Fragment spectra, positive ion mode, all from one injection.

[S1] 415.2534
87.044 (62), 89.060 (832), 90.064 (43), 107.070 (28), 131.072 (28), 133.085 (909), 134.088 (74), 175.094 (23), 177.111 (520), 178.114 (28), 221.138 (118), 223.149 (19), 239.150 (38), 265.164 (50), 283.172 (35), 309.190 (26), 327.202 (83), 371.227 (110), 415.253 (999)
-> Level 2: Nonaethylene glycol | C18H38O10 | [M+H]+ | OCCOCCOCCOCCOCCOCCOCCOCCOCCO. Belongs to Organic oxygen compounds > Organooxygen compounds. Elutes at 2.6 min.
Peak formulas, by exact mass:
- m/z 415.253 precursor
- m/z 371.227 C16H35O9+
- m/z 327.202 C14H31O8+ (*OCCOCCOCCOCCOCCOCCOCCO)
- m/z 309.190 C14H29O7+ (*CCOCCOCCOCCOCCOCCOCCO)
- m/z 283.172 C12H27O7+ (*OCCOCCOCCOCCOCCOCCO)
- m/z 265.164 C12H25O6+ (*CCOCCOCCOCCOCCOCCO)
- m/z 221.138 C10H21O5+ (*CCOCCOCCOCCOCCO)
- m/z 177.111 C8H17O4+ (*CCOCCOCCOCCO)
- m/z 133.085 C6H13O3+ (*CCOCCOCCO)
- m/z 107.070 C4H11O3+ (*OCCOCCO)
- m/z 89.060 C4H9O2+ (*CCOCCO)
- m/z 87.044 C4H7O2+

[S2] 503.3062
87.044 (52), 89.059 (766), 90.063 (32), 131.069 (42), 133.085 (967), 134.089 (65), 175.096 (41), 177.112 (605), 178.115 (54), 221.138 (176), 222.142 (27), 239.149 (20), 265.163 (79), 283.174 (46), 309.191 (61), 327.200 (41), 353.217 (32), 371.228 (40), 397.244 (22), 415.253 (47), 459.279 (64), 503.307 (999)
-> [M+H]+ of undecaethylene glycol (C22H46O12); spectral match. OCCOCCOCCOCCOCCOCCOCCOCCOCCOCCOCCO. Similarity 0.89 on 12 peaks. Elutes at 2.8 min.
Peak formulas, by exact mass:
- m/z 503.307 precursor
- m/z 327.200 C14H31O8+ (*OCCOCCOCCOCCOCCOCCOCCO)
- m/z 283.174 C12H27O7+ (*OCCOCCOCCOCCOCCOCCO)
- m/z 265.163 C12H25O6+ (*CCOCCOCCOCCOCCOCCO)
- m/z 239.149 C10H23O6+ (*OCCOCCOCCOCCOCCO)
- m/z 221.138 C10H21O5+ (*CCOCCOCCOCCOCCO)
- m/z 177.112 C8H17O4+ (*CCOCCOCCOCCO)
- m/z 175.096 C8H15O4+
- m/z 133.085 C6H13O3+ (*CCOCCOCCO)
- m/z 131.069 C6H11O3+
- m/z 89.059 C4H9O2+ (*CCOCCO)
- m/z 87.044 C4H7O2+

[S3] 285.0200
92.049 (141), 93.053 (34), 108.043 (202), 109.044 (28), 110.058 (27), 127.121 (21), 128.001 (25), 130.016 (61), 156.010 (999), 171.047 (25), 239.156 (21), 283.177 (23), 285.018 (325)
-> C10H9ClN4O2S, seen as [M+H]+. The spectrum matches Sulfachloropyridazine, Nc1ccc(S(=O)(=O)Nc2ccc(Cl)nn2)cc1 (MSI level 2). Belongs to Benzenoids > Benzene and substituted derivatives. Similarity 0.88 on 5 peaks. Elutes at 2.8 min.
Peak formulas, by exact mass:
- m/z 285.018 precursor
- m/z 156.010 C6H6NO2S+ (*S(=O)(=O)c1ccc(N)cc1)
- m/z 130.016 C4H5ClN3+ (*Nc1ccc(Cl)nn1)
- m/z 108.043 C4H4N4+•
- m/z 92.049 C6H6N+ (*c1ccc(N)cc1)

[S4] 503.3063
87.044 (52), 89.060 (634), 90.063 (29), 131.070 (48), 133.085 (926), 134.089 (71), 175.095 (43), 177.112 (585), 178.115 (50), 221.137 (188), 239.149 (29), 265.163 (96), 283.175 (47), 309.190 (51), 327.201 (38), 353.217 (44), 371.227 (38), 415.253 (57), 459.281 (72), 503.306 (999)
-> [M+H]+, C22H46O12, O(CCOCCO)CCOCCOCCOCCOCCOCCOCCOCCOCCO, undecaethylene glycol [level 2]. Compound class: Organic oxygen compounds > Organooxygen compounds. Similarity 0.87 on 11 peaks. Elutes at 2.8 min.
Peak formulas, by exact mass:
- m/z 503.306 precursor
- m/z 327.201 C14H31O8+ (*OCCOCCOCCOCCOCCOCCOCCO)
- m/z 283.175 C12H27O7+ (*OCCOCCOCCOCCOCCOCCO)
- m/z 265.163 C12H25O6+ (*CCOCCOCCOCCOCCOCCO)
- m/z 239.149 C10H23O6+ (*OCCOCCOCCOCCOCCO)
- m/z 221.137 C10H21O5+ (*CCOCCOCCOCCOCCO)
- m/z 177.112 C8H17O4+ (*CCOCCOCCOCCO)
- m/z 175.095 C8H15O4+
- m/z 133.085 C6H13O3+ (*CCOCCOCCO)
- m/z 131.070 C6H11O3+
- m/z 89.060 C4H9O2+ (*CCOCCO)
- m/z 87.044 C4H7O2+

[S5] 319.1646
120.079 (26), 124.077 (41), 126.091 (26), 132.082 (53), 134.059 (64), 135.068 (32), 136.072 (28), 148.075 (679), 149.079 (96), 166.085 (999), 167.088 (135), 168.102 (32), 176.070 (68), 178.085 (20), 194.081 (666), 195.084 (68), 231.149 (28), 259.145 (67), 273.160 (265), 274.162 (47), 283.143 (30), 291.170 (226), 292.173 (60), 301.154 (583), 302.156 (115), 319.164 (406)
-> Likely formula C17H22N2O4 ([M+H]+, ion C17H23N2O4+). Confidence 0.96. Elutes at 3.4 min.
Peak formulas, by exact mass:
- m/z 319.164 precursor
- m/z 301.154 C17H21N2O3+
- m/z 291.170 C16H23N2O3+
- m/z 273.160 C16H21N2O2+
- m/z 259.145 C15H19N2O2+
- m/z 194.081 C10H12NO3+
- m/z 176.070 C10H10NO2+
- m/z 166.085 C9H12NO2+
- m/z 148.075 C9H10NO+
- m/z 134.059 C8H8NO+

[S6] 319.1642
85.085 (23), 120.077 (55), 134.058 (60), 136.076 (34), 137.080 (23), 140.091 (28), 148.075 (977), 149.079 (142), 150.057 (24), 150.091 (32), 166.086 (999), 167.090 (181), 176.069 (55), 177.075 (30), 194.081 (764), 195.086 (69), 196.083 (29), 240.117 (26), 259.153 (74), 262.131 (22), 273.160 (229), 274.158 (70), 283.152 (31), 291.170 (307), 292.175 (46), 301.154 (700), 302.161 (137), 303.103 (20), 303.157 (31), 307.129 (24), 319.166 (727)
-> Likely formula C17H22N2O4 ([M+H]+, ion C17H23N2O4+). Confidence 0.95. Elutes at 3.4 min.
Peak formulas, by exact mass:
- m/z 319.166 precursor
- m/z 302.161 C17H22N2O3+•
- m/z 301.154 C17H21N2O3+
- m/z 291.170 C16H23N2O3+
- m/z 273.160 C16H21N2O2+
- m/z 194.081 C10H12NO3+
- m/z 176.069 C10H10NO2+
- m/z 166.086 C9H12NO2+
- m/z 148.075 C9H10NO+
- m/z 134.058 C8H8NO+

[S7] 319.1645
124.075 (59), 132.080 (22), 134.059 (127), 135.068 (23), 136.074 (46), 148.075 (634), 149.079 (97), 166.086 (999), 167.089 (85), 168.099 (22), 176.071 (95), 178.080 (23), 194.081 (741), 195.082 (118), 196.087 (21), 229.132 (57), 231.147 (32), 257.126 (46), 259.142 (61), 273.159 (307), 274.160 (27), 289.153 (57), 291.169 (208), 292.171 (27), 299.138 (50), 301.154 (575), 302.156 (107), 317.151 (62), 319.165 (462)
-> Likely formula C17H22N2O4 ([M+H]+, ion C17H23N2O4+). Confidence 0.95. Elutes at 3.5 min.
Peak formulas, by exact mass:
- m/z 319.165 precursor
- m/z 301.154 C17H21N2O3+
- m/z 291.169 C16H23N2O3+
- m/z 289.153 C16H21N2O3+
- m/z 273.159 C16H21N2O2+
- m/z 259.142 C15H19N2O2+
- m/z 229.132 C14H17N2O+
- m/z 194.081 C10H12NO3+
- m/z 176.071 C10H10NO2+
- m/z 166.086 C9H12NO2+
- m/z 148.075 C9H10NO+
- m/z 136.074 C8H10NO+
- m/z 134.059 C8H8NO+
- m/z 124.075 C7H10NO+

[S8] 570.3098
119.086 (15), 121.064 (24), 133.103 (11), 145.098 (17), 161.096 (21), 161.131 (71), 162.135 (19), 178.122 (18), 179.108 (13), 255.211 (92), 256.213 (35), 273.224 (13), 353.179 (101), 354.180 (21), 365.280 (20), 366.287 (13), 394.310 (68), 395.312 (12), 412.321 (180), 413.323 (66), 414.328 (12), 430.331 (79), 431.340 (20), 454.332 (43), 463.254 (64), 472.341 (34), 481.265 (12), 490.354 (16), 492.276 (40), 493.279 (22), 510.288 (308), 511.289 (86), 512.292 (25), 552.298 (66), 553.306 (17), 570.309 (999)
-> Likely formula C29H47NO8S ([M+H]+, ion C29H48NO8S+). Likely class: Steroids and steroid derivatives. Confidence 0.93. Elutes at 3.8 min.
Peak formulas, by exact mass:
- m/z 570.309 precursor
- m/z 552.298 C29H46NO7S+
- m/z 510.288 C27H44NO6S+
- m/z 492.276 C27H42NO5S+
- m/z 472.341 C29H46NO4+
- m/z 463.254 C25H37NO7+•
- m/z 454.332 C26H48NO3S+
- m/z 365.280 C26H37O+
- m/z 353.179 C19H29O4S+
- m/z 273.224 C16H33OS+
- m/z 255.211 C19H27+
- m/z 178.122 C11H16NO+
- m/z 161.131 C12H17+
- m/z 161.096 C11H13O+
- m/z 121.064 C8H9O+
- m/z 119.086 C9H11+

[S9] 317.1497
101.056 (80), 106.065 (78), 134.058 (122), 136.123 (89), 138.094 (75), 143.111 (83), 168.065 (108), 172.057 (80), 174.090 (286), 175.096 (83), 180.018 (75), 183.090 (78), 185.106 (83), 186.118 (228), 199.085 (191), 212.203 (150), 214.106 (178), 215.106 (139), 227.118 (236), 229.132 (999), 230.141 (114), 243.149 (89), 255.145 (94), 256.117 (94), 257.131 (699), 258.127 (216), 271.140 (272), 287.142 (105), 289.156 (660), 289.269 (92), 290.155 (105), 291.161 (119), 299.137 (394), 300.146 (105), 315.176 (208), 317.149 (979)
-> Likely formula C17H20N2O4 ([M+H]+, ion C17H21N2O4+). Confidence 0.92. Elutes at 4.0 min.
Peak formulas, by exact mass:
- m/z 317.149 precursor
- m/z 300.146 C17H20N2O3+•
- m/z 299.137 C17H19N2O3+
- m/z 243.149 C15H19N2O+
- m/z 230.141 C14H18N2O+•
- m/z 229.132 C14H17N2O+
- m/z 227.118 C14H15N2O+
- m/z 215.106 C14H15O2+
- m/z 214.106 C10H16NO4+
- m/z 199.085 C12H11N2O+
- m/z 185.106 C12H13N2+
- m/z 183.090 C12H11N2+
- m/z 175.096 C8H15O4+
- m/z 174.090 C11H12NO+
- m/z 168.065 C8H10NO3+
- m/z 134.058 C8H8NO+
- m/z 106.065 C7H8N+

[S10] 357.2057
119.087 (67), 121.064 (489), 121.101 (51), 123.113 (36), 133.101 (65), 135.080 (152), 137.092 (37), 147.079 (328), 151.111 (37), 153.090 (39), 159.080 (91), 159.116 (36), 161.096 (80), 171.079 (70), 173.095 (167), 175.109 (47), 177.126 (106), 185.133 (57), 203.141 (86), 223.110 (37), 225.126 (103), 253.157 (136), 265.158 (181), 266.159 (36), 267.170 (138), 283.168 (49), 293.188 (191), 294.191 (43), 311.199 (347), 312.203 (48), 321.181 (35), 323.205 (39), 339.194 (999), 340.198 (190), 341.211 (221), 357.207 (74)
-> The ion is C22H29O4+. Likely class: Steroids and steroid derivatives. Confidence 1.00. Elutes at 4.1 min.
Peak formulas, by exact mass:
- m/z 357.207 precursor
- m/z 339.194 C22H27O3+
- m/z 311.199 C21H27O2+
- m/z 293.188 C21H25O+
- m/z 283.168 C19H23O2+
- m/z 265.158 C19H21O+
- m/z 253.157 C18H21O+
- m/z 225.126 C16H17O+
- m/z 203.141 C14H19O+
- m/z 177.126 C12H17O+
- m/z 173.095 C12H13O+
- m/z 171.079 C12H11O+
- m/z 161.096 C11H13O+
- m/z 159.080 C11H11O+
- m/z 147.079 C10H11O+
- m/z 135.080 C9H11O+
- m/z 133.101 C10H13+
- m/z 121.101 C9H13+
- m/z 121.064 C8H9O+

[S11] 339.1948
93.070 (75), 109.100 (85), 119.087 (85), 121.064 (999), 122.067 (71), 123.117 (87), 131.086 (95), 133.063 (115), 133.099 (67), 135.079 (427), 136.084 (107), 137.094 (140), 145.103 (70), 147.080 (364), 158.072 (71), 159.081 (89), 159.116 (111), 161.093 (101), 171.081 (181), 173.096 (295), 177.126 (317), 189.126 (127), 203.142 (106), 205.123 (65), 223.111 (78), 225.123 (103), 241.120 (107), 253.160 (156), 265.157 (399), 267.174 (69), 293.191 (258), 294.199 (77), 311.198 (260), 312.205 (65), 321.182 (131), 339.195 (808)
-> The ion is C22H27O3+. Likely class: Steroids and steroid derivatives. Confidence 1.00. Elutes at 4.1 min.
Peak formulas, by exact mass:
- m/z 339.195 precursor
- m/z 321.182 C22H25O2+
- m/z 311.198 C21H27O2+
- m/z 267.174 C19H23O+
- m/z 265.157 C19H21O+
- m/z 241.120 C16H17O2+
- m/z 223.111 C16H15O+
- m/z 203.142 C14H19O+
- m/z 189.126 C13H17O+
- m/z 177.126 C12H17O+
- m/z 173.096 C12H13O+
- m/z 171.081 C12H11O+
- m/z 159.116 C12H15+
- m/z 147.080 C10H11O+
- m/z 135.079 C9H11O+
- m/z 131.086 C10H11+
- m/z 123.117 C9H15+
- m/z 121.064 C8H9O+
- m/z 109.100 C8H13+
- m/z 93.070 C7H9+

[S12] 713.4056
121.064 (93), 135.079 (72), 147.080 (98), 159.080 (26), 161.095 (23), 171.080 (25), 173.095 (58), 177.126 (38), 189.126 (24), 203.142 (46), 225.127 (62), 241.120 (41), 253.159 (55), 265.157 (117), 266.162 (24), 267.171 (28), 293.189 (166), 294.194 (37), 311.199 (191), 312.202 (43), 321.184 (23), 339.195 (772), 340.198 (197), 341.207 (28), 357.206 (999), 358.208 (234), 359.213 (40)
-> The ion is C44H57O8+. Likely class: Steroids and steroid derivatives. Confidence 0.94. Elutes at 4.1 min.
Peak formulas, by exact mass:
- m/z 357.206 C22H29O4+
- m/z 339.195 C22H27O3+
- m/z 311.199 C21H27O2+
- m/z 293.189 C21H25O+
- m/z 265.157 C19H21O+
- m/z 241.120 C16H17O2+
- m/z 225.127 C16H17O+
- m/z 203.142 C14H19O+
- m/z 173.095 C12H13O+
- m/z 147.080 C10H11O+
- m/z 135.079 C9H11O+
- m/z 121.064 C8H9O+

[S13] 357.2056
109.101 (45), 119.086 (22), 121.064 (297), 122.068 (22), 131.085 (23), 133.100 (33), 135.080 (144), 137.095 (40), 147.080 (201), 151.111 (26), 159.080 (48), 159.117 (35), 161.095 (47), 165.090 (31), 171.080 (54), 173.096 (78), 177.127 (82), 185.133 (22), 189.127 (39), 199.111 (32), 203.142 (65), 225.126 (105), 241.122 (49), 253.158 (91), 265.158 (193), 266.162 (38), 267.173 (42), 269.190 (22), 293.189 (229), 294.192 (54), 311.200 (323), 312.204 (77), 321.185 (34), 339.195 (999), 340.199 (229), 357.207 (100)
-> The ion is C22H29O4+. Likely class: Steroids and steroid derivatives. Confidence 1.00. Elutes at 4.1 min.
Peak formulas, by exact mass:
- m/z 357.207 precursor
- m/z 339.195 C22H27O3+
- m/z 311.200 C21H27O2+
- m/z 293.189 C21H25O+
- m/z 267.173 C19H23O+
- m/z 265.158 C19H21O+
- m/z 253.158 C18H21O+
- m/z 241.122 C16H17O2+
- m/z 225.126 C16H17O+
- m/z 203.142 C14H19O+
- m/z 177.127 C12H17O+
- m/z 173.096 C12H13O+
- m/z 171.080 C12H11O+
- m/z 161.095 C11H13O+
- m/z 159.080 C11H11O+
- m/z 147.080 C10H11O+
- m/z 135.080 C9H11O+
- m/z 121.064 C8H9O+
- m/z 109.101 C8H13+

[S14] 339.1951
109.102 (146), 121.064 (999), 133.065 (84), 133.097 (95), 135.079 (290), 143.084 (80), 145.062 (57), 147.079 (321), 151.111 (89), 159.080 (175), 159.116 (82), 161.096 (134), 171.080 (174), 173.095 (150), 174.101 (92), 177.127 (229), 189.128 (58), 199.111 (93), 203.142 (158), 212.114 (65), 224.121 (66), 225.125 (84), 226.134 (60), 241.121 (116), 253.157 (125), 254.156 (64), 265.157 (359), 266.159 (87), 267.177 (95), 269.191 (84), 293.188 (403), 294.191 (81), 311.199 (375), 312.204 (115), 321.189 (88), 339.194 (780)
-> The ion is C22H27O3+. Likely class: Steroids and steroid derivatives. Confidence 1.00. Elutes at 4.1 min.
Peak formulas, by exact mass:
- m/z 339.194 precursor
- m/z 311.199 C21H27O2+
- m/z 293.188 C21H25O+
- m/z 265.157 C19H21O+
- m/z 253.157 C18H21O+
- m/z 241.121 C16H17O2+
- m/z 225.125 C16H17O+
- m/z 203.142 C14H19O+
- m/z 199.111 C14H15O+
- m/z 177.127 C12H17O+
- m/z 173.095 C12H13O+
- m/z 171.080 C12H11O+
- m/z 161.096 C11H13O+
- m/z 159.116 C12H15+
- m/z 159.080 C11H11O+
- m/z 151.111 C10H15O+
- m/z 143.084 C11H11+
- m/z 135.079 C9H11O+
- m/z 121.064 C8H9O+

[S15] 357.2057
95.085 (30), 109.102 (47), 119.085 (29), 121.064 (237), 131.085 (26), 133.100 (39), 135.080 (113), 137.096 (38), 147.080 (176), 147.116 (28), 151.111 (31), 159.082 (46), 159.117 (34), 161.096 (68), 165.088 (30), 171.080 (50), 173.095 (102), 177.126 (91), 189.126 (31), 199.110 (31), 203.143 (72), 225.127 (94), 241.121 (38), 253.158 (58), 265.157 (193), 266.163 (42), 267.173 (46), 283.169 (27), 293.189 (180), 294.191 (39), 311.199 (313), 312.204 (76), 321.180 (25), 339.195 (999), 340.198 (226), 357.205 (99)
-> The ion is C22H29O4+. Likely class: Steroids and steroid derivatives. Confidence 1.00. Elutes at 4.2 min.
Peak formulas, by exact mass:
- m/z 357.205 precursor
- m/z 339.195 C22H27O3+
- m/z 311.199 C21H27O2+
- m/z 293.189 C21H25O+
- m/z 267.173 C19H23O+
- m/z 265.157 C19H21O+
- m/z 253.158 C18H21O+
- m/z 225.127 C16H17O+
- m/z 203.143 C14H19O+
- m/z 177.126 C12H17O+
- m/z 173.095 C12H13O+
- m/z 171.080 C12H11O+
- m/z 161.096 C11H13O+
- m/z 147.080 C10H11O+
- m/z 135.080 C9H11O+
- m/z 121.064 C8H9O+
- m/z 109.102 C8H13+

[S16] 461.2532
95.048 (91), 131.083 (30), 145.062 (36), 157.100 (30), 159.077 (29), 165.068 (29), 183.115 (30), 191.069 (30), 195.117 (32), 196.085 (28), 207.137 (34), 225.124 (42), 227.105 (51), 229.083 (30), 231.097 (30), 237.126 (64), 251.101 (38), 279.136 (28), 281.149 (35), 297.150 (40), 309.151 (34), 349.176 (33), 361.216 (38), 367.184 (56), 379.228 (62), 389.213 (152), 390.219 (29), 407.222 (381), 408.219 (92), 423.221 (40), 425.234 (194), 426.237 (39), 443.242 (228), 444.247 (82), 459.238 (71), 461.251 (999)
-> Likely formula C26H36O7 ([M+H]+, ion C26H37O7+). Confidence 0.93. Elutes at 4.2 min.
Peak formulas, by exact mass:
- m/z 461.251 precursor
- m/z 443.242 C26H35O6+
- m/z 407.222 C26H31O4+
- m/z 361.216 C25H29O2+
- m/z 349.176 C23H25O3+
- m/z 237.126 C17H17O+
- m/z 227.105 C15H15O2+
- m/z 207.137 C13H19O2+
- m/z 191.069 C11H11O3+
- m/z 165.068 C13H9+
- m/z 157.100 C12H13+
- m/z 95.048 C6H7O+

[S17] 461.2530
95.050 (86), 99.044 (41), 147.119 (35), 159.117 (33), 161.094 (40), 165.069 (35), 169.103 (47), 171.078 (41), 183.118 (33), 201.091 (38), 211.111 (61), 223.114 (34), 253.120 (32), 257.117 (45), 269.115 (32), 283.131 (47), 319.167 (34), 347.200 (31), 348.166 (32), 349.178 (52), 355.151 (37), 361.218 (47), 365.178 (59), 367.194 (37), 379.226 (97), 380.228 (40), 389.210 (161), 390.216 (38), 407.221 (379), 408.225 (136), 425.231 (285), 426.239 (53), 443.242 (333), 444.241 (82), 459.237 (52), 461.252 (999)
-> Likely formula C26H36O7 ([M+H]+, ion C26H37O7+). Confidence 0.93. Elutes at 4.2 min.
Peak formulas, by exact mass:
- m/z 461.252 precursor
- m/z 443.242 C26H35O6+
- m/z 426.239 C26H34O5+•
- m/z 425.231 C26H33O5+
- m/z 407.221 C26H31O4+
- m/z 389.210 C26H29O3+
- m/z 379.226 C25H31O3+
- m/z 361.218 C18H33O7+
- m/z 349.178 C23H25O3+
- m/z 347.200 C24H27O2+
- m/z 283.131 C18H19O3+
- m/z 269.115 C17H17O3+
- m/z 257.117 C16H17O3+
- m/z 253.120 C17H17O2+
- m/z 211.111 C15H15O+
- m/z 201.091 C13H13O2+
- m/z 165.069 C13H9+
- m/z 159.117 C12H15+
- m/z 99.044 C5H7O2+
- m/z 95.050 C6H7O+

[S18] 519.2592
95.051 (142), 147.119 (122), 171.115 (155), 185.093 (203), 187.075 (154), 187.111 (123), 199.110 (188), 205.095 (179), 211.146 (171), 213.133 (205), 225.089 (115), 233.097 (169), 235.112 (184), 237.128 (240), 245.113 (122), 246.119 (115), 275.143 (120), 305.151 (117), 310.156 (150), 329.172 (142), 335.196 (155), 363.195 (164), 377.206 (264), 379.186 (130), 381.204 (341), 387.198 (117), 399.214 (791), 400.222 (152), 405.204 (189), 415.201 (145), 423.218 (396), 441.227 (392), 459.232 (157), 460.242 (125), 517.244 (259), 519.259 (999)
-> Likely formula C28H38O9 ([M+H]+, ion C28H39O9+). Confidence 0.91. Elutes at 4.3 min.
Peak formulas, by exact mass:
- m/z 519.259 precursor
- m/z 460.242 C26H36O7+•
- m/z 441.227 C26H33O6+
- m/z 405.204 C26H29O4+
- m/z 400.222 C24H32O5+•
- m/z 399.214 C24H31O5+
- m/z 387.198 C19H31O8+
- m/z 381.204 C24H29O4+
- m/z 329.172 C20H25O4+
- m/z 310.156 C20H22O3+•
- m/z 275.143 C20H19O+
- m/z 237.128 C17H17O+
- m/z 235.112 C17H15O+
- m/z 225.089 C15H13O2+
- m/z 211.146 C16H19+
- m/z 199.110 C14H15O+
- m/z 187.111 C13H15O+
- m/z 187.075 C12H11O2+
- m/z 171.115 C13H15+

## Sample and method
Organism or sample type: Homo sapiens
Acquired on: maXis
Preparation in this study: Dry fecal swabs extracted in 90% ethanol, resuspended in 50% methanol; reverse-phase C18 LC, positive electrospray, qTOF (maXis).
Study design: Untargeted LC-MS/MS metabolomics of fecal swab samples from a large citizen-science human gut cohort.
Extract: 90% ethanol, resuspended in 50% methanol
Material: feces
Clinical group: unhealthy (not otherwise specified)
Project: AmericanGut3K dataset
Repository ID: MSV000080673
